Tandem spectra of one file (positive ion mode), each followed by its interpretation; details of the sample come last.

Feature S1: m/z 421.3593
89.062 100
133.088 83
85.103 33 C6H13+
71.088 26 C5H11+
239.152 23 C10H23O6+ (loss of C13H26)
177.114 20
195.126 11 C8H19O5+
151.100 10
90.066 8
134.092 7
274.184 5
337.212 5
355.287 5 C21H39O4+ (loss of C2H10O2)
Identity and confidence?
Likely formula C23H48O6 ([M+H]+, ion C23H49O6+). Class: Organooxygen compounds. Retention time: 437 s.
Possible structures for C23H48O6 [M+H]+ (probability): 2-[2-[2-[2-(2-tridecoxyethoxy)ethoxy]ethoxy]ethoxy]ethanol, CCCCCCCCCCCCCOCCOCCOCCOCCOCCO: 47%; CC(C)CC(C)CC(C)CC(C)COCCOCCOCCOCCOCCO: 4%; none of these: 49%

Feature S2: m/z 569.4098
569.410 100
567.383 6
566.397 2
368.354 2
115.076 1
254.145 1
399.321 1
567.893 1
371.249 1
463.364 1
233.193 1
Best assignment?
No confident match or formula. Retention time: 484 s.

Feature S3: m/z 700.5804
697.566 100
417.230 79
264.271 48 C18H34N+
698.572 48
415.215 18
261.151 13 C16H21O3+
698.507 13
282.279 12 C18H36NO+
418.239 10
265.276 10
233.120 9 C14H17O3+
531.410 9
411.364 8
520.519 8
355.076 7
502.499 7 C34H64NO+ (loss of C6H14O7)
545.436 7
252.273 6 C17H34N+
687.505 5
184.076 5
374.188 4
533.380 4
Which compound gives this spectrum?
HexCer 18:1;O2/16:0, C40H77NO8, [M+H]+; hexosylceramide by its class-specific fragments. Retention time: 590 s.

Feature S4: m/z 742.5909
262.257 100 C18H32N+
263.260 20
544.515 20 C36H66NO2+ (loss of C6H14O7)
562.524 17 C36H68NO3+ (loss of C6H12O6)
280.268 14 C18H34NO+
250.255 9 C17H32N+
545.518 8
724.585 8 C42H78NO8+ (loss of H2O)
532.515 7 C35H66NO2+
300.292 6 C18H38NO2+
546.529 6 C36H68NO2+ (loss of C6H12O7)
563.530 6
739.573 5
245.229 5 C18H29+
740.577 4
Annotation?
Likely formula C42H79NO9 ([M+H]+, ion C42H80NO9+). Class: Sphingolipids. Retention time: 591 s.

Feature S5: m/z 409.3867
409.386 100 precursor
109.103 83 C8H13+
147.118 76 C11H15+
149.134 74 C11H17+
133.103 68 C10H13+
159.119 66 C12H15+
135.118 64 C10H15+
161.135 64 C12H17+
121.103 63 C9H13+
95.086 62 C7H11+
123.118 58 C9H15+
173.134 57 C13H17+
175.150 54 C13H19+
187.150 54 C14H19+
107.087 53 C8H11+
81.071 51 C6H9+
163.150 49 C12H19+
119.087 46 C9H11+
137.134 46 C10H17+
145.103 44 C11H13+
201.165 42 C15H21+
189.166 42 C14H21+
Annotation?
The ion is C30H49+. Retention time: 602 s.

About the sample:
Source: Homo sapiens
MS platform: maXis
Treatment: before probiotic supplement
Material: rectal swab
Method: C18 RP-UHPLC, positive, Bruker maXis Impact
Clinical group: pregnant
Data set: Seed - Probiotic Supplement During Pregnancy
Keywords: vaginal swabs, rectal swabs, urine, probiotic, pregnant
